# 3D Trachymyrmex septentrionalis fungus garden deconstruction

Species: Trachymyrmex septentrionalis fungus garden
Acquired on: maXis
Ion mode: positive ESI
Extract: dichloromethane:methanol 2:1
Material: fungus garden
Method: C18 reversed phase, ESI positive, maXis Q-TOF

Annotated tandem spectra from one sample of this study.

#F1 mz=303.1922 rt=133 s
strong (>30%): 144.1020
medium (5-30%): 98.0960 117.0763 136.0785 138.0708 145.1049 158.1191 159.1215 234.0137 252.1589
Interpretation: C14H27N2O5+; most likely C14H26N2O5 as [M+H]+. No structure assigned. Class: Carboxylic acids and derivatives. Confidence 0.92.
Peaks: m/z 98.0960 C6H12N+; m/z 144.1020 C7H14NO2+; m/z 158.1191 C8H16NO2+

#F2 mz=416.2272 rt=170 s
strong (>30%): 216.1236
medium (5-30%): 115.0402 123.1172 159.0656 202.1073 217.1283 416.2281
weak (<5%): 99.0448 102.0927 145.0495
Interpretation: C20H34NO8+; most likely C20H33NO8 as [M+H]+. No structure assigned. Confidence 0.98.
Peaks: m/z 102.0927 C5H12NO+; m/z 115.0402 C5H7O3+; m/z 123.1172 C9H15+; m/z 145.0495 C6H9O4+; m/z 159.0656 C7H11O4+; m/z 202.1073 C9H16NO4+; m/z 216.1236 C10H18NO4+; m/z 416.2281 C20H34NO8+ precursor
Candidates for C20H33NO8 [M+H]+, with the chance of each: 0.17 COC(=O)CCC(=O)OCCN1C(C)(C)CC(OC(=O)CCC(=O)O)CC1(C)C (in silico); 0.83 not listed

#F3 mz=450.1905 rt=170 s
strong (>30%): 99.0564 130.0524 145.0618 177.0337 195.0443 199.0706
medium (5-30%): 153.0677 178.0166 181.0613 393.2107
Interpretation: C18H32N3O8S+; most likely C18H31N3O8S as [M+H]+. No structure assigned. Class: Carboxylic acids and derivatives. Confidence 0.98.
Peaks: m/z 99.0564 C4H7N2O+; m/z 130.0524 C8H6N2+•; m/z 145.0618 C5H9N2O3+; m/z 181.0613 C8H9N2O3+

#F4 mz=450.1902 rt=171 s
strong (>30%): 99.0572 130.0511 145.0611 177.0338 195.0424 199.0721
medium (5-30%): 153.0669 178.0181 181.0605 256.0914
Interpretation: C18H32N3O8S+; most likely C18H31N3O8S as [M+H]+. No structure assigned. Class: Carboxylic acids and derivatives. Confidence 0.99.
Peaks: m/z 130.0511 C5H8NO3+; m/z 145.0611 C5H9N2O3+; m/z 153.0669 C7H9N2O2+; m/z 178.0181 C5H8NO4S+; m/z 181.0605 C8H9N2O3+; m/z 199.0721 C8H11N2O4+

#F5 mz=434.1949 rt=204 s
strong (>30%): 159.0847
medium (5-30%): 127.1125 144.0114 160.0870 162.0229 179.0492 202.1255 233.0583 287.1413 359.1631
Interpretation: C18H32N3O7S+; most likely C18H31N3O7S as [M+H]+. No structure assigned. Class: Carboxylic acids and derivatives. Confidence 0.96.
Peaks: m/z 127.1125 C8H15O+; m/z 144.0114 C5H6NO2S+; m/z 159.0847 C8H15OS+; m/z 162.0229 C5H8NO3S+; m/z 202.1255 C10H20NOS+; m/z 233.0583 C8H13N2O4S+; m/z 287.1413 C16H19N2O3+; m/z 359.1631 C16H27N2O5S+ (C2H5NO2 lost)
Candidates for C18H31N3O7S [M+H]+, with the chance of each: 0.21 CCCCCC(=O)CCSCC(NC(=O)CCC(N)C(=O)O)C(=O)NCC(=O)O (in silico); 0.79 not listed

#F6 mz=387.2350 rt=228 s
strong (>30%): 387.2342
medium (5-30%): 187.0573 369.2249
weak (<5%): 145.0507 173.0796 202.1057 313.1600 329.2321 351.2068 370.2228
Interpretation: C18H36NaO7+; most likely C18H36O7 as [M+Na]+. No structure assigned. Confidence 0.98.
Peaks: m/z 145.0507 C6H9O4+; m/z 173.0796 C6H14NaO4+; m/z 187.0573 C6H12NaO5+; m/z 369.2249 C18H34NaO6+ (H2O lost); m/z 387.2342 C18H36NaO7+ precursor
Candidates for C18H36O7 [M+Na]+, with the chance of each: 0.30 [(2R,3R,4R,5S)-2,3,4,5,6-pentahydroxyhexyl] dodecanoate, CCCCCCCCCCCC(=O)OCC(O)C(O)C(O)C(O)CO; 0.17 CCCCCCCCCCCC(=O)OC(CO)C(O)C(O)C(O)CO; 0.08 CCCCCCCCCCCC(=O)OC(C(O)CO)C(O)C(O)CO; 0.45 not listed

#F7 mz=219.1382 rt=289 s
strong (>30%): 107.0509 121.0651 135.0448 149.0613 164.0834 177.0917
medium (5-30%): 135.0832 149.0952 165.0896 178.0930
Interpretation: The ion is C14H19O2+. Confidence 0.98.
Peaks: m/z 121.0651 C8H9O+ (C6H10O lost); m/z 135.0448 C8H7O2+ (C6H12 lost); m/z 149.0613 C9H9O2+ (C5H10 lost); m/z 164.0834 C10H12O2+•; m/z 177.0917 C11H13O2+ (C3H6 lost)

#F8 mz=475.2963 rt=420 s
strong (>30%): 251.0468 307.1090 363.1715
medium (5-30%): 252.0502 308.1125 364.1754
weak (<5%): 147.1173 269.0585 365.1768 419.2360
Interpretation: C28H44O4P+; most likely C28H43O4P as [M+H]+. No structure assigned. Class: Organic phosphoric acids and derivatives. Confidence 0.90.
Peaks: m/z 251.0468 C12H12O4P+; m/z 307.1090 C16H20O4P+; m/z 363.1715 C20H28O4P+
Candidates for C28H43O4P [M+H]+, with the chance of each: 0.30 bis(2,4-ditert-butylphenyl) hydrogen phosphate, CC(C)(C)c1ccc(OP(=O)(O)Oc2ccc(C(C)(C)C)cc2C(C)(C)C)c(C(C)(C)C)c1; 0.07 bis(2,6-ditert-butylphenyl) hydrogen phosphate, CC(C)(C)c1cccc(C(C)(C)C)c1OP(=O)(O)Oc1c(C(C)(C)C)cccc1C(C)(C)C; 0.04 CC(C)(C)CC(C)(C)c1ccc(OP(=O)(O)Oc2ccc(C(C)(C)CC(C)(C)C)cc2)cc1; 0.03 bis(3,5-ditert-butylphenyl) hydrogen phosphate, CC(C)(C)c1cc(OP(=O)(O)Oc2cc(C(C)(C)C)cc(C(C)(C)C)c2)cc(C(C)(C)C)c1; 0.56 not listed

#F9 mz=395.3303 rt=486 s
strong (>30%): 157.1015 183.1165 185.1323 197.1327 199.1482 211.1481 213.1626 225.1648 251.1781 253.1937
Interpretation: The ion is C28H43O+. Class: Steroids and steroid derivatives. Confidence 1.00.
Peaks: m/z 157.1015 C12H13+; m/z 183.1165 C14H15+; m/z 185.1323 C14H17+; m/z 197.1327 C15H17+; m/z 199.1482 C15H19+; m/z 211.1481 C16H19+; m/z 225.1648 C17H21+
Candidates, with the chance of each: 0.21 Cerevisterol, CC(C)C(C)C=CC(C)C1CCC2C3=CC(O)C4(O)CC(O)CCC4(C)C3CCC21C as [M+H-2H2O]+; 0.14 ergosta-5,7,22,24(28)-tetraen-3beta-ol, C=C(C=CC(C)C1CCC2C3=CC=C4CC(O)CCC4(C)C3CCC21C)C(C)C as [M+H]+; 0.06 2beta,3beta,12alpha-trihydroxyergosta-7,22-diene, CC(C)C(C)C=CC(C)C1CCC2C3=CCC4CC(O)C(O)CC4(C)C3CC(O)C21C as [M+H-2H2O]+; 0.59 not listed

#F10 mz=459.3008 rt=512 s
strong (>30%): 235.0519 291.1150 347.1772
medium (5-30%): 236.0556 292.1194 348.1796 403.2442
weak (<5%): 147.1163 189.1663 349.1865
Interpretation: C28H44O3P+; most likely C28H43O3P as [M+H]+. No structure assigned. Class: Benzene and substituted derivatives. Confidence 0.91.
Peaks: m/z 147.1163 C11H15+; m/z 235.0519 C12H12O3P+; m/z 291.1150 C16H20O3P+; m/z 347.1772 C20H28O3P+
Candidates for C28H43O3P [M+H]+, with the chance of each: 0.49 bis(2,4-ditert-butylphenyl) hydrogen phosphite, CC(C)(C)c1ccc(OP(O)Oc2ccc(C(C)(C)C)cc2C(C)(C)C)c(C(C)(C)C)c1; 0.03 bis(3,5-ditert-butylphenyl) hydrogen phosphite, CC(C)(C)c1cc(OP(O)Oc2cc(C(C)(C)C)cc(C(C)(C)C)c2)cc(C(C)(C)C)c1; 0.03 bis(3,4-ditert-butylphenyl) hydrogen phosphite, CC(C)(C)c1ccc(OP(O)Oc2ccc(C(C)(C)C)c(C(C)(C)C)c2)cc1C(C)(C)C; 0.45 not listed

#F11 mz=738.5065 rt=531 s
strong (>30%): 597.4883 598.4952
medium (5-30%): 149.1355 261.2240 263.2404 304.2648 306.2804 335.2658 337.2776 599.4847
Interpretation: [M+H]+ of PE 36:5, C41H72NO8P (rule-based lipid annotation).
Peaks: m/z 261.2240 C18H29O+; m/z 304.2648 C20H34NO+; m/z 306.2804 C20H36NO+; m/z 598.4952 C35H69NO4P+

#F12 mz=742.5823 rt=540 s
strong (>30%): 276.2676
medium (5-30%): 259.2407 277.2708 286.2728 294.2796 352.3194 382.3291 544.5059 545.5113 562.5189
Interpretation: [M+H]+ of HexCer 36:2;O3, C42H79NO9. Confidence 0.96.
Peaks: m/z 276.2676 C19H34N+; m/z 294.2796 C19H36NO+; m/z 562.5189 C36H68NO3+

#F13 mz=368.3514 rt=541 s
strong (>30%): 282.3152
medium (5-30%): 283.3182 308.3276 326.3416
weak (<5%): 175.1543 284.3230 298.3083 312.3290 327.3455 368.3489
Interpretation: The ion is C23H46NO2+. Confidence 0.99.
Peaks: m/z 282.3152 C19H40N+ (C4H6O2 lost); m/z 326.3416 C21H44NO+ (C2H2O lost)

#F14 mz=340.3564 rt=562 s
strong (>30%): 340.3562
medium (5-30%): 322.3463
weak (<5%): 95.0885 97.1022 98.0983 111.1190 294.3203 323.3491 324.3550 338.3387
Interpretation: C22H46NO+; most likely C22H45NO as [M+H]+. No structure assigned. Confidence 0.91.
Peaks: m/z 97.1022 C7H13+; m/z 322.3463 C22H44N+ (H2O lost); m/z 340.3562 C22H46NO+ precursor
Candidates for C22H45NO [M+H]+, with the chance of each: 0.28 2-[[(Z)-icos-11-enyl]amino]ethanol, CCCCCCCCC=CCCCCCCCCCCNCCO; 0.06 3-(nonadec-1-enylamino)propan-1-ol, CCCCCCCCCCCCCCCCCC=CNCCCO; 0.03 CCCCCCCCCCCCCCCCC1CCC(O)C(C)N1 (in silico); 0.63 not listed

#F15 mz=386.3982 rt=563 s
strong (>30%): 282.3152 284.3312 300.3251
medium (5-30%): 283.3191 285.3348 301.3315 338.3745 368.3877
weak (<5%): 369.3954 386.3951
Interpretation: C24H52NO2+; most likely C24H51NO2 as [M+H]+. No structure assigned. Confidence 0.72.
Peaks: m/z 282.3152 C19H40N+; m/z 284.3312 C19H42N+; m/z 300.3251 C19H42NO+ (C5H10O lost); m/z 368.3877 C24H50NO+ (H2O lost)

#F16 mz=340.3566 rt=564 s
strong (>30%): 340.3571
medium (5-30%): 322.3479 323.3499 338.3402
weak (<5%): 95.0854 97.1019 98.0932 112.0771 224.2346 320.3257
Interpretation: The ion is C22H46NO+. Confidence 0.94.
Peaks: m/z 95.0854 C7H11+; m/z 97.1019 C7H13+; m/z 322.3479 C22H44N+ (H2O lost); m/z 340.3571 C22H46NO+ precursor

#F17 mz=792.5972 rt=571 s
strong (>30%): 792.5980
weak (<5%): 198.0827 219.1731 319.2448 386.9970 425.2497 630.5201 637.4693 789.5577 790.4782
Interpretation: Unassigned.

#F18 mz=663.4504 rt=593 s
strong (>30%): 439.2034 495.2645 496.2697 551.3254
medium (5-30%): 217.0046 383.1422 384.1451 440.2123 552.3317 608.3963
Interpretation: Neutral formula C42H63O4P ([M+H]+); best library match Tris(2,4-di-tert-butylphenyl)phosphate, SMILES CC(C)(C)c1ccc(OP(=O)(Oc2ccc(C(C)(C)C)cc2C(C)(C)C)Oc2ccc(C(C)(C)C)cc2C(C)(C)C)c(C(C)(C)C)c1. Class: Organic phosphoric acids and derivatives.
Peaks: m/z 383.1422 C22H24O4P+; m/z 439.2034 C26H32O4P+; m/z 440.2123 C26H33O4P+•; m/z 495.2645 C30H40O4P+

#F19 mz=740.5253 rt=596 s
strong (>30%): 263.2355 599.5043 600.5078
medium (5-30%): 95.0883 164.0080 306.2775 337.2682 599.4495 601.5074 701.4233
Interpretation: PE 36:4, C41H74NO8P, [M+H]+; phosphatidylethanolamine by its class-specific fragments.
Peaks: m/z 599.4495 C34H64O6P+; m/z 599.5043 C39H67O4+

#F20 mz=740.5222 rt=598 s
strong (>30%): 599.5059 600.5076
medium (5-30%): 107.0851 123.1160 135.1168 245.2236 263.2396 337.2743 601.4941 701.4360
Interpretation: Level 3: PE 36:4 | C41H74NO8P | [M+H]+.
Peaks: m/z 107.0851 C8H11+; m/z 135.1168 C10H15+; m/z 263.2396 C18H31O+; m/z 337.2743 C21H37O3+; m/z 599.5059 C39H67O4+

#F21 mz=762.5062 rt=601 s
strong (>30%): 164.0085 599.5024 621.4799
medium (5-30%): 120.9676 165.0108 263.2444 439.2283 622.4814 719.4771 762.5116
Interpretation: The ion is C41H74NNaO8P+. Class: Glycerophospholipids. Another ion of the same compound would help confirm this. Confidence 0.91.
Peaks: m/z 164.0085 C2H8NNaO4P+; m/z 439.2283 C23H36O6P+; m/z 762.5116 C41H74NNaO8P+ precursor

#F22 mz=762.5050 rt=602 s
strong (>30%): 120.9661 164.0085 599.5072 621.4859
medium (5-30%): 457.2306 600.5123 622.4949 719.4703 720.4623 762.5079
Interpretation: C41H74NNaO8P+; most likely C41H74NO8P as [M+Na]+. No structure assigned. Class: Glycerophospholipids. Confidence 0.90.
Peaks: m/z 164.0085 C2H8NNaO4P+; m/z 621.4859 C39H66NaO4+; m/z 720.4623 C38H68NNaO8P+ (C3H6 lost); m/z 762.5079 C41H74NNaO8P+ precursor

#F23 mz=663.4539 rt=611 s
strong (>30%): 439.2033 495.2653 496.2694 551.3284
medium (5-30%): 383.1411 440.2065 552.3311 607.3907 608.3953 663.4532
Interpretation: [M+H]+ of Tris(2,4-di-tert-butylphenyl)phosphate (C42H63O4P); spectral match. CC(C)(C)c1ccc(OP(=O)(Oc2ccc(C(C)(C)C)cc2C(C)(C)C)Oc2ccc(C(C)(C)C)cc2C(C)(C)C)c(C(C)(C)C)c1. Class: Organic phosphoric acids and derivatives.
Peaks: m/z 383.1411 C22H24O4P+; m/z 439.2033 C26H32O4P+; m/z 495.2653 C30H40O4P+; m/z 551.3284 C34H48O4P+; m/z 607.3907 C38H56O4P+ (C4H8 lost); m/z 663.4532 C42H64O4P+ precursor

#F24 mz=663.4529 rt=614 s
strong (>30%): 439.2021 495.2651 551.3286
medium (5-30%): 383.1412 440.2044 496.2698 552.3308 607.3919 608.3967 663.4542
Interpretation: Level 2: Tris(2,4-di-tert-butylphenyl)phosphate | C42H63O4P | [M+H]+ | CC(C)(C)c1ccc(OP(=O)(Oc2ccc(C(C)(C)C)cc2C(C)(C)C)Oc2ccc(C(C)(C)C)cc2C(C)(C)C)c(C(C)(C)C)c1. Class: Organic acids and derivatives / Organic phosphoric acids and derivatives.
Peaks: m/z 383.1412 C22H24O4P+; m/z 439.2021 C26H32O4P+; m/z 495.2651 C30H40O4P+; m/z 551.3286 C34H48O4P+; m/z 607.3919 C38H56O4P+ (C4H8 lost); m/z 663.4542 C42H64O4P+ precursor

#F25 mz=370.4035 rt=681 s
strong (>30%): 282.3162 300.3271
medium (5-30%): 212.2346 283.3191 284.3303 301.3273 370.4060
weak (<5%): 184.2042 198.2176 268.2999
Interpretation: The ion is C24H52NO+. Class: Organonitrogen compounds. Confidence 0.99.
Peaks: m/z 282.3162 C19H40N+ (C5H12O lost); m/z 284.3303 C19H42N+ (C5H10O lost); m/z 300.3271 C19H42NO+ (C5H10 lost); m/z 370.4060 C24H52NO+ precursor

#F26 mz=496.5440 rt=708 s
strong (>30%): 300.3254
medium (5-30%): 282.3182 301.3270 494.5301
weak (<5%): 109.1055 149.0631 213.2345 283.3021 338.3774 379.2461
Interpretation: The ion is C33H70NO+. Confidence 0.98.
Peaks: m/z 282.3182 C19H40N+; m/z 300.3254 C19H42NO+

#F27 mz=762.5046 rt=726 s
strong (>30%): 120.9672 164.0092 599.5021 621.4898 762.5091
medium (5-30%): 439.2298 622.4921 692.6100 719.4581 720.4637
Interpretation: C41H74NNaO8P+; most likely C41H74NO8P as [M+Na]+. No structure assigned. Class: Glycerophospholipids. Confidence 0.90.
Peaks: m/z 164.0092 C2H8NNaO4P+; m/z 622.4921 C35H70NNaO4P+; m/z 720.4637 C38H68NNaO8P+ (C3H6 lost); m/z 762.5091 C41H74NNaO8P+ precursor

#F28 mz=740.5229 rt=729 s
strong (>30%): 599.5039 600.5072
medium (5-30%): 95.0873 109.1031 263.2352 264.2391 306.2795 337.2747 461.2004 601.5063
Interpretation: [M+H]+ of PE 36:4, C41H74NO8P (rule-based lipid annotation).
Peaks: m/z 306.2795 C20H36NO+; m/z 337.2747 C21H37O3+; m/z 599.5039 C39H67O4+

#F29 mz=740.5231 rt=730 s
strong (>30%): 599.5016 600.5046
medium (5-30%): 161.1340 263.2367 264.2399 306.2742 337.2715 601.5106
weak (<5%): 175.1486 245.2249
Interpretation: PE 36:4, C41H74NO8P, [M+H]+; phosphatidylethanolamine by its class-specific fragments.
Peaks: m/z 161.1340 C12H17+; m/z 175.1486 C13H19+; m/z 263.2367 C18H31O+; m/z 599.5016 C39H67O4+
